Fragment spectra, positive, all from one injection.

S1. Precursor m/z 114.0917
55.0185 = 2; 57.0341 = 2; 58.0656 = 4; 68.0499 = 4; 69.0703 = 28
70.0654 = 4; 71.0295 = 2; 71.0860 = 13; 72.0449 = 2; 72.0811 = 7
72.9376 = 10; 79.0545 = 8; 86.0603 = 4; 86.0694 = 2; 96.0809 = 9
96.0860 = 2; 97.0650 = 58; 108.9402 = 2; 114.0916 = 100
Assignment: Composition C6H12NO+; not identified further. Confidence 1.00. It comes off at 2.1 min.
Peaks:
m/z 114.0916 precursor
m/z 97.0650 C6H9O+ (NH3 lost)
m/z 96.0809 C6H10N+ (H2O lost)
m/z 86.0603 C4H8NO+ (C2H4 lost)
m/z 79.0545 C6H7+ (H2O + NH3 lost)
m/z 72.0811 C4H10N+ (C2H2O lost)
m/z 71.0860 C5H11+ (HNCO lost)
m/z 70.0654 C4H8N+ (C2H4O lost)
m/z 69.0703 C5H9+ (CH3NO lost)
m/z 68.0499 C4H6N+ (C2H6O lost)
m/z 58.0656 C3H8N+ (C3H4O lost)
m/z 55.0185 C3H3O+ (C3H9N lost)

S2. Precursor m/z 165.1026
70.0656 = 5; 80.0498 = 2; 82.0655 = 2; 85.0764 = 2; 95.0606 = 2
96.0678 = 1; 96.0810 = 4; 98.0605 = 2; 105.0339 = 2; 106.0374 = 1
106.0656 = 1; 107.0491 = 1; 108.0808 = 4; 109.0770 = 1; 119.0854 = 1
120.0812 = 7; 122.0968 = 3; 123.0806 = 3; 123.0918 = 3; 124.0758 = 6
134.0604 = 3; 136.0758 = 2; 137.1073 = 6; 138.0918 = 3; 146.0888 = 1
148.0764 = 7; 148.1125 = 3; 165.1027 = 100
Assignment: Ion formula probably C9H13N2O+. Confidence 0.74. It comes off at 2.1 min.
Peaks:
m/z 165.1027 precursor
m/z 148.0764 C9H10NO+ (NH3 lost)
m/z 138.0918 C8H12NO+ (HCN lost)
m/z 137.1073 C8H13N2+ (CO lost)
m/z 136.0758 C8H10NO+ (CH3N lost)
m/z 134.0604 C8H8NO+ (CH5N lost)
m/z 124.0758 C7H10NO+ (C2H3N lost)
m/z 123.0918 C7H11N2+ (C2H2O lost)
m/z 123.0806 C8H11O+ (CH2N2 lost)
m/z 122.0968 C8H12N+ (HNCO lost)
m/z 120.0812 C8H10N+ (CH3NO lost)
m/z 109.0770 C6H9N2+ (C3H4O lost)
m/z 108.0808 C7H10N+ (C2H3NO lost)
m/z 107.0491 C7H7O+ (C2H6N2 lost)
m/z 106.0656 C7H8N+ (C2H5NO lost)
m/z 105.0339 C7H5O+ (C2H8N2 lost)
m/z 98.0605 C5H8NO+ (C4H5N lost)
m/z 96.0810 C6H10N+ (C3H3NO lost)
m/z 95.0606 C5H7N2+ (C4H6O lost)
m/z 85.0764 C4H9N2+ (C5H4O lost)
m/z 82.0655 C5H8N+ (C4H5NO lost)
m/z 80.0498 C5H6N+ (C4H7NO lost)
m/z 70.0656 C4H8N+ (C5H5NO lost)

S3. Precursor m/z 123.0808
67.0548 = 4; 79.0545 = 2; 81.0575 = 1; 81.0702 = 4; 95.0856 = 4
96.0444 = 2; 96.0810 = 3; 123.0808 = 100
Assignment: Likely formula C8H10O ([M+H]+, ion C8H11O+). Confidence 0.98. It comes off at 2.1 min.
Peaks:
m/z 123.0808 precursor
m/z 95.0856 C7H11+ (CO lost)
m/z 81.0702 C6H9+ (C2H2O lost)
m/z 79.0545 C6H7+ (C2H4O lost)
m/z 67.0548 C5H7+ (C3H4O lost)

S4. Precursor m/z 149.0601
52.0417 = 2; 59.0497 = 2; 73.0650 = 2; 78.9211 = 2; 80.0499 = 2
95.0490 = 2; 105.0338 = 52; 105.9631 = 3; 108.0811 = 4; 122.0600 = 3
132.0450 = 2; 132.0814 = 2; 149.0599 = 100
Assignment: Likely formula C9H8O2 ([M+H]+, ion C9H9O2+). Confidence 0.94. It comes off at 2.1 min.
Peaks:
m/z 149.0599 precursor
m/z 105.0338 C7H5O+ (C2H4O lost)
m/z 95.0490 C6H7O+ (C3H2O lost)
Candidates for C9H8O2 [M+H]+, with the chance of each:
Cinnamic acid, O=C(O)C=Cc1ccccc1, p=0.22
Vinyl benzoate, C=COC(=O)c1ccccc1, p=0.14
other, p=0.64

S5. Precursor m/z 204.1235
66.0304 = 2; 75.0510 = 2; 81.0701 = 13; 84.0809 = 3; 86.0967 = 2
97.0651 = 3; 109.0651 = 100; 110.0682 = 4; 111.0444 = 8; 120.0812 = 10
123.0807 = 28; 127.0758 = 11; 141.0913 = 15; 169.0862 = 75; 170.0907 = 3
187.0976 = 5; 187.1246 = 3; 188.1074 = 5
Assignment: Composition C9H18NO4+; not identified further. Confidence 1.00. It comes off at 2.1 min.
Peaks:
m/z 187.0976 C9H15O4+ (NH3 lost)
m/z 169.0862 C9H13O3+ (H2O + NH3 lost)
m/z 141.0913 C8H13O2+ (CH5NO2 lost)
m/z 127.0758 C7H11O2+ (C2H7NO2 lost)
m/z 123.0807 C8H11O+ (CH7NO3 lost)
m/z 111.0444 C6H7O2+ (C3H11NO2 lost)
m/z 109.0651 C7H9O+ (C2H9NO3 lost)
m/z 81.0701 C6H9+

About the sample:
Organism: Homo sapiens
MS platform: Q Exactive
Material: tooth crown (enamel and dentin)
Treatment: hydrogen peroxide bleaching
Method: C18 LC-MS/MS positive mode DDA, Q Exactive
Dataset: phase 3 300 human teeth samples
